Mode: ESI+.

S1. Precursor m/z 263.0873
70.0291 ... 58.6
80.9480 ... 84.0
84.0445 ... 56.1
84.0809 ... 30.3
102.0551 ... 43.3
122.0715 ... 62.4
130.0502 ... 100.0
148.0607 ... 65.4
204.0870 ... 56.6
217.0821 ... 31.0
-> Ion formula C9H15N2O7+; adduct and structure open. Confidence 1.00. Retention 0.3 min.
Peaks: m/z 70.0291 C3H4NO+ | m/z 84.0445 C4H6NO+ | m/z 84.0809 C5H10N+ | m/z 102.0551 C4H8NO2+ | m/z 130.0502 C5H8NO3+ | m/z 148.0607 C5H10NO4+ | m/z 204.0870 C8H14NO5+ | m/z 217.0821 C8H13N2O5+

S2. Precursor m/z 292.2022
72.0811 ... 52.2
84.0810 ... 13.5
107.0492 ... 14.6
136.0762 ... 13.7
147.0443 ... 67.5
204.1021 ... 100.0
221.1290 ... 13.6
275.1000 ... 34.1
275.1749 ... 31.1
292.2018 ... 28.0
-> C16H26N3O2+; most likely C16H25N3O2 as [M+H]+. No structure assigned. Confidence 0.93. Retention 0.6 min.
Structure candidates for C16H25N3O2 [M+H]+, most likely first: NCCCCNCCCNC(=O)C=Cc1ccc(O)cc1 (in silico) 0.12 | p-Coumaroyl spermidine, NCCCNCCCCNC(=O)C=Cc1ccc(O)cc1 0.05 | NCCCCNCCCNC(=O)C=Cc1cccc(O)c1 (in silico) 0.05 | NCCCNCCCCNC(=O)C=Cc1cccc(O)c1 0.05 | none of these 0.73
Peaks: m/z 72.0811 C4H10N+ | m/z 84.0810 C5H10N+ | m/z 107.0492 C7H7O+ | m/z 136.0762 C8H10NO+ | m/z 147.0443 C9H7O2+ | m/z 204.1021 C12H14NO2+ | m/z 221.1290 C12H17N2O2+ | m/z 275.1749 C16H23N2O2+ | m/z 292.2018 C16H26N3O2+ precursor

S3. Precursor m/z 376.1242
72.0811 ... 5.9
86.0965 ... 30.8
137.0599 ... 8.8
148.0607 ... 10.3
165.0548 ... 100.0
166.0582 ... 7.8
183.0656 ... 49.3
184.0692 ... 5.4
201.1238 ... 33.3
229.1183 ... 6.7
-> Ion formula C15H22NO10+; adduct and structure open. Class: Organooxygen compounds. Confidence 1.00. Retention 0.7 min.
Peaks: m/z 137.0599 C8H9O2+ | m/z 165.0548 C9H9O3+ | m/z 183.0656 C9H11O4+

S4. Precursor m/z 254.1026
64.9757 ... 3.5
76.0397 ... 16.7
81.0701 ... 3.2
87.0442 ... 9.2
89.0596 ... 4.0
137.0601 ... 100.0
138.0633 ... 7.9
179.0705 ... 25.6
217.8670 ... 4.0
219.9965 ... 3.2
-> C12H16NO5+; most likely C12H15NO5 as [M+H]+. No structure assigned. Class: Carboxylic acids and derivatives. Confidence 0.96. Retention 2.0 min.
Structure candidates for C12H15NO5 [M+H]+, most likely first: 2-[3-(4-hydroxy-3-methoxyphenyl)propanoylamino]acetic acid, COc1cc(CCC(=O)NCC(=O)O)ccc1O (in silico) 0.15 | none of these 0.85
Peaks: m/z 76.0397 C2H6NO2+ | m/z 87.0442 C4H7O2+ | m/z 137.0601 C8H9O2+ | m/z 179.0705 C10H11O3+

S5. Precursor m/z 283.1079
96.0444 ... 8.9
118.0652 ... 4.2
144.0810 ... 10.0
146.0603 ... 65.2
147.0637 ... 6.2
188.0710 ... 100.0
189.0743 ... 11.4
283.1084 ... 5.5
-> Ion formula C16H15N2O3+; adduct and structure open. Confidence 0.94. Retention 2.3 min.
Structure candidates for C16H15N2O3 [M]+, most likely first: O=C(O)C(Cc1c[nH]c2ccccc12)[n+]1cccc(O)c1 (in silico) 0.23 | none of these 0.77
Peaks: m/z 96.0444 C5H6NO+ | m/z 118.0652 C8H8N+ | m/z 144.0810 C10H10N+ | m/z 146.0603 C9H8NO+ | m/z 188.0710 C11H10NO2+ | m/z 283.1084 C16H15N2O3+ precursor

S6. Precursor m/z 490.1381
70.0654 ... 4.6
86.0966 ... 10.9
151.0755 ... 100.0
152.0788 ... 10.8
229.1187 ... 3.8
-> Unassigned. Retention 2.5 min.

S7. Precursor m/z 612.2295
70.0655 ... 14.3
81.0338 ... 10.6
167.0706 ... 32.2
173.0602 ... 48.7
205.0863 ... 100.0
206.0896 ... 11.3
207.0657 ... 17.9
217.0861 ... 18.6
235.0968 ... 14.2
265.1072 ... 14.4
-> C28H38NO14+; most likely C28H34O14 as [M+NH4]+. No structure assigned. Class: Lignan glycosides. Confidence 0.97. Retention 3.0 min.
Structure candidates for C28H34O14 [M+NH4]+, most likely first: COc1cc(C2OCC3C(c4cc(OC)c(OC5OC(C(=O)O)C(O)C(O)C5O)c(OC)c4)OCC23)cc(OC)c1O (in silico) 0.10 | none of these 0.90
Peaks: m/z 81.0338 C5H5O+ | m/z 167.0706 C9H11O3+ | m/z 173.0602 C11H9O2+ | m/z 205.0863 C12H13O3+ | m/z 207.0657 C11H11O4+ | m/z 217.0861 C13H13O3+ | m/z 235.0968 C13H15O4+ | m/z 265.1072 C14H17O5+

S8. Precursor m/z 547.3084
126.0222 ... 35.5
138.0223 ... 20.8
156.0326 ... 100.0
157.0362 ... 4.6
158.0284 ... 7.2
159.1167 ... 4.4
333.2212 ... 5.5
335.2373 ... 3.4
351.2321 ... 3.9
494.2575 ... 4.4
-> Not annotated. Retention 3.3 min.

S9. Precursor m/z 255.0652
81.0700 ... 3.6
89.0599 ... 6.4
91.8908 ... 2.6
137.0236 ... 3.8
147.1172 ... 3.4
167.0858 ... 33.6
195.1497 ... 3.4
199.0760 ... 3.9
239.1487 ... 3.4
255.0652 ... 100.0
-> C15H11O4+; most likely C15H10O4 as [M+H]+. No structure assigned. Confidence 0.91. Retention 3.4 min.
Structure candidates for C15H10O4 [M+H]+, most likely first: Daidzein, O=c1c(-c2ccc(O)cc2)coc2cc(O)ccc12 0.36 | none of these 0.64
Peaks: m/z 137.0236 C7H5O3+ | m/z 167.0858 C13H11+ | m/z 199.0760 C13H11O2+ | m/z 255.0652 C15H11O4+ precursor

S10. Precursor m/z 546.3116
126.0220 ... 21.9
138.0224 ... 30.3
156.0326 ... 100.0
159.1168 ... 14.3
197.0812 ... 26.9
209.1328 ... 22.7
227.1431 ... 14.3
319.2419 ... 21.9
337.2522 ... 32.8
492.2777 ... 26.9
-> C27H48NO8S+; most likely C27H47NO8S as [M+H]+. No structure assigned. Class: Steroids and steroid derivatives. Confidence 0.92. Retention 3.6 min.
Structure candidates for C27H47NO8S [M+H]+, most likely first: CC(CCC(=O)NC(CO)CS(=O)(=O)O)C1CCC2C3C(O)CC4CC(O)CCC4(C)C3CC(O)C12C 0.45 | CC(CCC(=O)NCC(O)CS(=O)(=O)O)C1CCC2C3C(O)CC4CC(O)CCC4(C)C3CC(O)C12C (in silico) 0.07 | none of these 0.48
Peaks: m/z 126.0220 C2H8NO3S+ | m/z 138.0224 C3H8NO3S+ | m/z 156.0326 C3H10NO4S+ | m/z 159.1168 C12H15+ | m/z 197.0812 C10H13O4+ | m/z 209.1328 C16H17+ | m/z 227.1431 C16H19O+ | m/z 319.2419 C24H31+ | m/z 337.2522 C24H33O+ | m/z 492.2777 C27H42NO5S+

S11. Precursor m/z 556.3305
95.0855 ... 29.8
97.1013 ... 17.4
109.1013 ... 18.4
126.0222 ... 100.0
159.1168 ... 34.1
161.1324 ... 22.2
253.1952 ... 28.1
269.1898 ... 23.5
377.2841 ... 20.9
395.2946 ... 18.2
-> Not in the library, but it fragments like (((3a,7a)-3,7-dihydroxy-12-oxo-24-oxocholan-24-yl)amino)ethanesulfonic acid (CC(CCC(=O)NCCS(=O)(=O)O)C1CCC2C3C(O)CC4CC(O)CCC4(C)C3CC(=O)C12C) offset by +42.0470 = +C3H6. Formula C29H49NO7S, [M+H]+. The scaffold is a hypothesis. Retention 3.8 min.
Peaks: m/z 95.0855 C7H11+ | m/z 97.1013 C7H13+ | m/z 109.1013 C8H13+ | m/z 126.0222 C2H8NO3S+ | m/z 159.1168 C12H15+ | m/z 161.1324 C12H17+ | m/z 253.1952 C19H25+ | m/z 269.1898 C19H25O+ | m/z 377.2841 C27H37O+ | m/z 395.2946 C27H39O2+

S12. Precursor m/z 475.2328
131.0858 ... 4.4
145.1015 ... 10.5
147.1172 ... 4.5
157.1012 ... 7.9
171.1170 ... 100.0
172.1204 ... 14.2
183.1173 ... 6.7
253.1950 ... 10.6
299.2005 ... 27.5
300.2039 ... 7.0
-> C26H35O8+; most likely C26H34O8 as [M+H]+. No structure assigned. Confidence 0.90. Retention 3.9 min.
Peaks: m/z 131.0858 C10H11+ | m/z 145.1015 C11H13+ | m/z 147.1172 C11H15+ | m/z 157.1012 C12H13+ | m/z 171.1170 C13H15+ | m/z 183.1173 C14H15+ | m/z 253.1950 C19H25+ | m/z 299.2005 C20H27O2+

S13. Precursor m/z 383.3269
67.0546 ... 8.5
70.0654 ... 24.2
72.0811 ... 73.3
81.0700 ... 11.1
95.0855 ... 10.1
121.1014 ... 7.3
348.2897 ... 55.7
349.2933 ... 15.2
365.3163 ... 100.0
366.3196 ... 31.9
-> C22H43N2O3+; most likely C22H42N2O3 as [M+H]+. No structure assigned. Confidence 0.97. Retention 3.9 min.
Peaks: m/z 67.0546 C5H7+ | m/z 70.0654 C4H8N+ | m/z 72.0811 C4H10N+ | m/z 81.0700 C6H9+ | m/z 95.0855 C7H11+ | m/z 121.1014 C9H13+ | m/z 348.2897 C22H38NO2+ | m/z 365.3163 C22H41N2O2+

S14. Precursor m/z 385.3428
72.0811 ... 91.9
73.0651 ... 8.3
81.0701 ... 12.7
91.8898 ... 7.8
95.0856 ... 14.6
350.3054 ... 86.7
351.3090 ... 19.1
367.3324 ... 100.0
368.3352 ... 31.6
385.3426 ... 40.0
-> C22H45N2O3+; most likely C22H44N2O3 as [M+H]+. No structure assigned. Confidence 0.97. Retention 4.1 min.
Peaks: m/z 72.0811 C4H10N+ | m/z 73.0651 C4H9O+ | m/z 81.0701 C6H9+ | m/z 95.0856 C7H11+ | m/z 350.3054 C22H40NO2+ | m/z 367.3324 C22H43N2O2+ | m/z 385.3426 C22H45N2O3+ precursor

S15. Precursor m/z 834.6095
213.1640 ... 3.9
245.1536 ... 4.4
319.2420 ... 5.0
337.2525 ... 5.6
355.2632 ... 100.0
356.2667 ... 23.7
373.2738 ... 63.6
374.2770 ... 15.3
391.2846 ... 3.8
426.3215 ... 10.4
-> Ion formula C48H84NO10+; adduct and structure open. Confidence 0.95. Retention 4.3 min.
Peaks: m/z 245.1536 C16H21O2+ | m/z 319.2420 C24H31+ | m/z 337.2525 C24H33O+ | m/z 355.2632 C24H35O2+ | m/z 373.2738 C24H37O3+ | m/z 426.3215 C24H44NO5+

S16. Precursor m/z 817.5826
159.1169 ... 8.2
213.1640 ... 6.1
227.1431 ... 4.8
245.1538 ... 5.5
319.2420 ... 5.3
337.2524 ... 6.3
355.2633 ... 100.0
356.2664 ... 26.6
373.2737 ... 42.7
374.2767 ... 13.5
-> Ion formula C48H81O10+; adduct and structure open. Confidence 1.00. Retention 4.3 min.
Structure candidates for C24H40O5 [2M+H]+, most likely first: cholic acid, CC(CCC(=O)O)C1CCC2C3C(O)CC4CC(O)CCC4(C)C3CC(O)C12C 0.30 | none of these 0.70
Peaks: m/z 159.1169 C12H15+ | m/z 213.1640 C16H21+ | m/z 227.1431 C16H19O+ | m/z 245.1538 C16H21O2+ | m/z 319.2420 C24H31+ | m/z 337.2524 C24H33O+ | m/z 355.2633 C24H35O2+ | m/z 373.2737 C24H37O3+

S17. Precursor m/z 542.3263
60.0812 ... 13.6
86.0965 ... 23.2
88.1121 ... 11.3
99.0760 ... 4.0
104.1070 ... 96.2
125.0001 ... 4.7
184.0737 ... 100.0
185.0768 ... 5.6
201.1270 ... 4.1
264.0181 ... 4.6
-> lysophosphatidylcholine; LPC 20:5; C28H48NO7P; [M+H]+. Retention 4.9 min.
Peaks: m/z 60.0812 C3H10N+ | m/z 86.0965 C5H12N+ | m/z 88.1121 C5H14N+ | m/z 104.1070 C5H14NO+ | m/z 125.0001 C2H6O4P+ | m/z 184.0737 C5H15NO4P+ | m/z 201.1270 C14H17O+

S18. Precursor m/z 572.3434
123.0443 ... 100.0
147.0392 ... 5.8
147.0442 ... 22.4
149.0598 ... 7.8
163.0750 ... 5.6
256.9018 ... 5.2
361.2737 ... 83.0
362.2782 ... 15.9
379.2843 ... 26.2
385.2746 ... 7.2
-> C29H50NO10+; most likely C29H46O10 as [M+NH4]+. No structure assigned. Confidence 0.96. Retention 5.0 min.
Peaks: m/z 123.0443 C7H7O2+ | m/z 147.0442 C9H7O2+ | m/z 149.0598 C9H9O2+ | m/z 163.0750 C10H11O2+ | m/z 361.2737 C23H37O3+ | m/z 379.2843 C23H39O4+

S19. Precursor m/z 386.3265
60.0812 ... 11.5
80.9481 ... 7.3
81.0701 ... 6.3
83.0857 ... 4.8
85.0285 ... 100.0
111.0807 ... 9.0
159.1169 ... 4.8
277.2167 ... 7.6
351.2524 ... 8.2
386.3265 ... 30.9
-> Ion formula C22H44NO4+; adduct and structure open. Confidence 0.96. Retention 5.1 min.
Peaks: m/z 60.0812 C3H10N+ | m/z 81.0701 C6H9+ | m/z 83.0857 C6H11+ | m/z 85.0285 C4H5O2+ | m/z 111.0807 C7H11O+ | m/z 159.1169 C12H15+ | m/z 386.3265 C22H44NO4+ precursor

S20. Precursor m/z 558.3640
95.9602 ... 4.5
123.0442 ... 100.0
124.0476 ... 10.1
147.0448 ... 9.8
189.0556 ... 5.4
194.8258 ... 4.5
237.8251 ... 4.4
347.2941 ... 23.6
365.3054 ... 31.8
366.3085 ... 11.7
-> C29H52NO9+; most likely C29H48O9 as [M+NH4]+. No structure assigned. Confidence 0.94. Retention 5.2 min.
Peaks: m/z 123.0442 C7H7O2+ | m/z 147.0448 C9H7O2+ | m/z 189.0556 C11H9O3+ | m/z 347.2941 C23H39O2+ | m/z 365.3054 C23H41O3+

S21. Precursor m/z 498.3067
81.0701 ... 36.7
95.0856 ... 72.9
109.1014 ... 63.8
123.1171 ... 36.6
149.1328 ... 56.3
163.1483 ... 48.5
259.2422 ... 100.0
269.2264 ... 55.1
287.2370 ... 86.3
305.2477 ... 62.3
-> C26H44NO8+; most likely C26H40O8 as [M+NH4]+. No structure assigned. Confidence 0.93. Retention 5.5 min.
Peaks: m/z 81.0701 C6H9+ | m/z 95.0856 C7H11+ | m/z 109.1014 C8H13+ | m/z 123.1171 C9H15+ | m/z 149.1328 C11H17+ | m/z 163.1483 C12H19+ | m/z 259.2422 C19H31+ | m/z 269.2264 C20H29+ | m/z 287.2370 C20H31O+ | m/z 305.2477 C20H33O2+

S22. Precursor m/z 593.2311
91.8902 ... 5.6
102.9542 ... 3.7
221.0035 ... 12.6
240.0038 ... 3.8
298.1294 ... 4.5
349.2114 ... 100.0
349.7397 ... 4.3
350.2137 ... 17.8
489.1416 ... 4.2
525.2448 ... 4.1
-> Not annotated. Retention 5.5 min.

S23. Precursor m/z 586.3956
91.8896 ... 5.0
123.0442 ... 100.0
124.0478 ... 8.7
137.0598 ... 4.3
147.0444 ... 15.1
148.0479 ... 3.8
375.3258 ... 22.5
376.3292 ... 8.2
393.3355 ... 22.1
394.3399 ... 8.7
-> C31H56NO9+; most likely C31H52O9 as [M+NH4]+. No structure assigned. Confidence 0.92. Retention 5.6 min.
Peaks: m/z 123.0442 C7H7O2+ | m/z 137.0598 C8H9O2+ | m/z 147.0444 C9H7O2+ | m/z 375.3258 C25H43O2+ | m/z 393.3355 C25H45O3+

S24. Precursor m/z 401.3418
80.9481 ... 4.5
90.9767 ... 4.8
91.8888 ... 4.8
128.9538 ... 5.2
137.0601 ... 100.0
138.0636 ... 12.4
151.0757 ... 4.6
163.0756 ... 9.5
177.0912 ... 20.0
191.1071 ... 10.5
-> Ion formula C27H45O2+; adduct and structure open. Confidence 0.99. Retention 5.7 min.
Structure candidates for C27H44O2 [M+H]+, most likely first: CC(=CCCC1(C)CCc2cc(O)cc(C)c2O1)CCCC(C)CCCC(C)C 0.30 | none of these 0.70
Peaks: m/z 137.0601 C8H9O2+ | m/z 151.0757 C9H11O2+ | m/z 163.0756 C10H11O2+ | m/z 177.0912 C11H13O2+ | m/z 191.1071 C12H15O2+

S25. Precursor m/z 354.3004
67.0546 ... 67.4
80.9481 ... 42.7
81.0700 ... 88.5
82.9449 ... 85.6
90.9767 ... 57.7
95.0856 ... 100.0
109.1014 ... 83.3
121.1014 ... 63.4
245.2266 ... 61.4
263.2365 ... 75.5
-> Ion formula C21H40NO3+; adduct and structure open. Confidence 1.00. Retention 6.3 min.
Structure candidates for C21H36O3 [M+NH4]+, most likely first: oxiran-2-ylmethyl (9Z,12Z)-octadeca-9,12-dienoate, CCCCCC=CCC=CCCCCCCCC(=O)OCC1CO1 0.16 | propanoyl (9Z,12Z)-octadeca-9,12-dienoate, CCCCCC=CCC=CCCCCCCCC(=O)OC(=O)CC 0.03 | [(Z)-11-(3-pentyloxiran-2-yl)undec-9-enyl] prop-2-enoate, C=CC(=O)OCCCCCCCCC=CCC1OC1CCCCC 0.03 | none of these 0.78
Peaks: m/z 67.0546 C5H7+ | m/z 81.0700 C6H9+ | m/z 95.0856 C7H11+ | m/z 109.1014 C8H13+ | m/z 121.1014 C9H13+ | m/z 245.2266 C18H29+ | m/z 263.2365 C18H31O+

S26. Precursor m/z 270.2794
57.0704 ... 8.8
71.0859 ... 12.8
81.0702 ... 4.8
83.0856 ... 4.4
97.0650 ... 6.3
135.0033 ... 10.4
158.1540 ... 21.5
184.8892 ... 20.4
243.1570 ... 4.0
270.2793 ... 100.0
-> C17H36NO+; most likely C17H35NO as [M+H]+. No structure assigned. Confidence 0.92. Retention 6.7 min.
Structure candidates for C17H35NO [M+H]+, most likely first: N-octylnonanamide, CCCCCCCCNC(=O)CCCCCCCC 0.14 | N,N-bis(2-ethylhexyl)formamide, CCCCC(CC)CN(C=O)CC(CC)CCCC 0.12 | N,N-dioctylformamide, CCCCCCCCN(C=O)CCCCCCCC 0.04 | 7-methyl-N-octyloctanamide, CCCCCCCCNC(=O)CCCCCC(C)C 0.04 | none of these 0.66
Peaks: m/z 57.0704 C4H9+ | m/z 71.0859 C5H11+ | m/z 81.0702 C6H9+ | m/z 83.0856 C6H11+ | m/z 97.0650 C6H9O+ | m/z 158.1540 C9H20NO+ | m/z 270.2793 C17H36NO+ precursor

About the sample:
Source: Mus musculus
Acquired on: Q Exactive
Material: feces
Title: Mono-Colonized GF Reporter Mice
